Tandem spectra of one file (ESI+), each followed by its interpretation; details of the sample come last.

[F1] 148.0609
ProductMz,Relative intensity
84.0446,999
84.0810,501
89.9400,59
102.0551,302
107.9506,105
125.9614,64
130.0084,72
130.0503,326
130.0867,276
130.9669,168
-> Main product ions: 130.0503 C5H8NO3+, 102.0551 C4H8NO2+, 84.0446 C4H6NO+. [M+H]+ of C5H9NO4: glutamic acid, NC(CCC(=O)O)C(=O)O. Likely class: Carboxylic acids and derivatives. Retention time: 41 s.
Ranked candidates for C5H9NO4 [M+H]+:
  glutamic acid, NC(CCC(=O)O)C(=O)O (95%)
  not listed (5%)

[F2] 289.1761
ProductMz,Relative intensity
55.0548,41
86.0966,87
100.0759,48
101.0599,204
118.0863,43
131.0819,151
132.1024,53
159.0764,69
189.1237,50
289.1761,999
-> Ion formula C13H25N2O5+; adduct and structure open. Likely class: Carboxylic acids and derivatives. Retention time: 45 s.

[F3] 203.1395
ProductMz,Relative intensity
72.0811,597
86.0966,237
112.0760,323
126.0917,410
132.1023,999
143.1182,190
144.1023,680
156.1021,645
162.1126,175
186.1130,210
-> Ion formula C9H19N2O3+; adduct and structure open. Retention time: 45 s.

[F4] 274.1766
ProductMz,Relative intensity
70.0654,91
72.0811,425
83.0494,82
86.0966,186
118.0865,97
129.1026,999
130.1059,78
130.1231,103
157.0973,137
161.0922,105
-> Likely formula C12H23N3O4 ([M+H]+, ion C12H24N3O4+). Retention time: 47 s.
Ranked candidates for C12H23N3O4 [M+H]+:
  Gly-Val-Val, CC(C)C(NC(=O)C(NC(=O)CN)C(C)C)C(=O)O (45%)
  Val-Gly-Val, CC(C)C(N)C(=O)NCC(=O)NC(C(=O)O)C(C)C (5%)
  not listed (50%)

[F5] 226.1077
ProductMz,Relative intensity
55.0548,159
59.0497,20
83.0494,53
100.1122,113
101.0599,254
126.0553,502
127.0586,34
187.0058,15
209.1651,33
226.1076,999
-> Fragment formulas: 126.0553 C6H8NO2+, 101.0599 C5H9O2+, 55.0548 C4H7+. Ion formula C11H16NO4+; adduct and structure open. Retention time: 49 s.

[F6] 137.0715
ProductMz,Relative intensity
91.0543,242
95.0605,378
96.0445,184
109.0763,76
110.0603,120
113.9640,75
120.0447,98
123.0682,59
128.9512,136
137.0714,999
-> Ion formula C7H9N2O+; adduct and structure open. Retention time: 50 s.

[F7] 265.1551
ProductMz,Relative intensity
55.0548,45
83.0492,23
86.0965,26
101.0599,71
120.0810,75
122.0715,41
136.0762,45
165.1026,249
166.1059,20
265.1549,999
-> Ion formula C14H21N2O3+; adduct and structure open. Retention time: 52 s.

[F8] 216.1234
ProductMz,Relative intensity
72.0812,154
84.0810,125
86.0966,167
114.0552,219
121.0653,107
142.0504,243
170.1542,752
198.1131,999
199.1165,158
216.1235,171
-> Main product ions: 198.1131 C10H16NO3+, 142.0504 C6H8NO3+, 114.0552 C5H8NO2+. Likely formula C10H17NO4 ([M+H]+, ion C10H18NO4+). Retention time: 54 s.

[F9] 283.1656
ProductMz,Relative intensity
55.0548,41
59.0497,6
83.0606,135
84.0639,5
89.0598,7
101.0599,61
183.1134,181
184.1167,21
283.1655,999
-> Tentative composition C14H23N2O4+. Retention time: 60 s.
Ranked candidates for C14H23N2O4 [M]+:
  Cc1n(CCCCC(=O)O)cc[n+]1CCCCC(=O)O (in silico) (16%)
  not listed (84%)

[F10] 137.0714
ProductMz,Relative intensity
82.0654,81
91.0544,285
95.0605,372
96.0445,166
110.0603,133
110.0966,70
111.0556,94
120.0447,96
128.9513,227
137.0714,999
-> Fragments: 110.0603 C6H8NO+, 96.0445 C5H6NO+, 95.0605 C5H7N2+. Ion formula C7H9N2O+; adduct and structure open. Retention time: 62 s.

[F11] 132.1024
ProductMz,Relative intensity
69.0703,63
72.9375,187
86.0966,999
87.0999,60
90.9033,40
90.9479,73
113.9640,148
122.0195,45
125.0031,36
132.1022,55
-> Likely formula C6H13NO2 ([M+H]+, ion C6H14NO2+). Likely class: Carboxylic acids and derivatives. Retention time: 66 s.
Ranked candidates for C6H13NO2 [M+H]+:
  Leucine, CC(C)CC(N)C(=O)O (29%)
  Isoleucine, CCC(C)C(N)C(=O)O (12%)
  Norleucine, CCCCC(N)C(=O)O (5%)
  not listed (54%)

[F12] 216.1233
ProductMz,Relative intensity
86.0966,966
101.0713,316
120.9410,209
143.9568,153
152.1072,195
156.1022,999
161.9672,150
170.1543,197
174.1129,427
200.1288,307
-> Likely formula C10H17NO4 ([M+H]+, ion C10H18NO4+). Retention time: 67 s.

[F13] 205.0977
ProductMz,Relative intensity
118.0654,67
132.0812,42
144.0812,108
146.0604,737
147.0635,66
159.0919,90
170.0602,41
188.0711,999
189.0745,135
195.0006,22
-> Fragment formulas: 188.0711 C11H10NO2+, 159.0919 C10H11N2+, 146.0604 C9H8NO+, 144.0812 C10H10N+, 132.0812 C9H10N+, 118.0654 C8H8N+. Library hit: Tryptophan; C11H12N2O2; [M+H]+; c1[nH]c2ccccc2c1CC(N)C(=O)O. Could also be O=C(O)CNCc1c[nH]c2ccccc12. Class: Indoles and derivatives. Retention time: 68 s.

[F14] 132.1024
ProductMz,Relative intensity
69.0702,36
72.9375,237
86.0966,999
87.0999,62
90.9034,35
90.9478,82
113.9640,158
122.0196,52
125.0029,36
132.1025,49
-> Likely formula C6H13NO2 ([M+H]+, ion C6H14NO2+). Likely class: Carboxylic acids and derivatives. Retention time: 76 s.
Ranked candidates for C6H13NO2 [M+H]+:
  Leucine, CC(C)CC(N)C(=O)O (29%)
  Isoleucine, CCC(C)C(N)C(=O)O (12%)
  Norleucine, CCCCC(N)C(=O)O (5%)
  not listed (54%)

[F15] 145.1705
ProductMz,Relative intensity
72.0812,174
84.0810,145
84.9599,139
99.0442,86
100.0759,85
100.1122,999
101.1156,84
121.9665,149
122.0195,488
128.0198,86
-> Fragment formulas: 100.1122 C6H14N+, 72.0812 C4H10N+. Likely formula C8H20N2 ([M+H]+, ion C8H21N2+). Likely class: Organonitrogen compounds. Retention time: 77 s.

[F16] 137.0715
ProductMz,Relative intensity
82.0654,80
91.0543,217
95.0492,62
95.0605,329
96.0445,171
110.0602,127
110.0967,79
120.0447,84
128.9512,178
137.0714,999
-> Ion formula C7H9N2O+; adduct and structure open. Retention time: 82 s.

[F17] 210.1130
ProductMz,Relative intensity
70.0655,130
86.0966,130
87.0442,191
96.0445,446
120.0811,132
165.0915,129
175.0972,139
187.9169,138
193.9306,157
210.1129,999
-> Fragments: 165.0915 C10H13O2+, 120.0811 C8H10N+, 96.0445 C5H6NO+, 87.0442 C4H7O2+, 86.0966 C5H12N+, 70.0655 C4H8N+. Ion formula C11H16NO3+; adduct and structure open. Retention time: 83 s.

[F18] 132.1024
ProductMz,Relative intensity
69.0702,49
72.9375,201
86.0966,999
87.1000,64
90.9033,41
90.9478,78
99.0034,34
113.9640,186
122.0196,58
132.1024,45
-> Fragments: 86.0966 C5H12N+, 69.0702 C5H9+. Likely formula C6H13NO2 ([M+H]+, ion C6H14NO2+). Likely class: Carboxylic acids and derivatives. Retention time: 87 s.
Ranked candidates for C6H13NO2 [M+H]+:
  Leucine, CC(C)CC(N)C(=O)O (29%)
  Isoleucine, CCC(C)C(N)C(=O)O (12%)
  Norleucine, CCCCC(N)C(=O)O (5%)
  not listed (54%)

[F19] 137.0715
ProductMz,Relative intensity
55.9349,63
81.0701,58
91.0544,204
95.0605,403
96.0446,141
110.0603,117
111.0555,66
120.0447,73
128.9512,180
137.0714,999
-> Ion formula C7H9N2O+; adduct and structure open. Retention time: 93 s.

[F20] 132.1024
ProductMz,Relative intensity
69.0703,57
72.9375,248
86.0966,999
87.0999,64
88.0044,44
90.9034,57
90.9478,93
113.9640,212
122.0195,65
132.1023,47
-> Peaks explained: 86.0966 C5H12N+, 69.0703 C5H9+. Likely formula C6H13NO2 ([M+H]+, ion C6H14NO2+). Likely class: Carboxylic acids and derivatives. Retention time: 101 s.
Ranked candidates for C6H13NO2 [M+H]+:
  Leucine, CC(C)CC(N)C(=O)O (29%)
  Isoleucine, CCC(C)C(N)C(=O)O (12%)
  Norleucine, CCCCC(N)C(=O)O (5%)
  not listed (54%)

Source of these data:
Source: Homo sapiens
Mass spectrometer: Q Exactive
Preparation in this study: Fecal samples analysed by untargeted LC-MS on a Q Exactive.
Material: feces
Clinical group: inflammatory bowel disease
Dataset: IBD Stool Samples Metabolomics
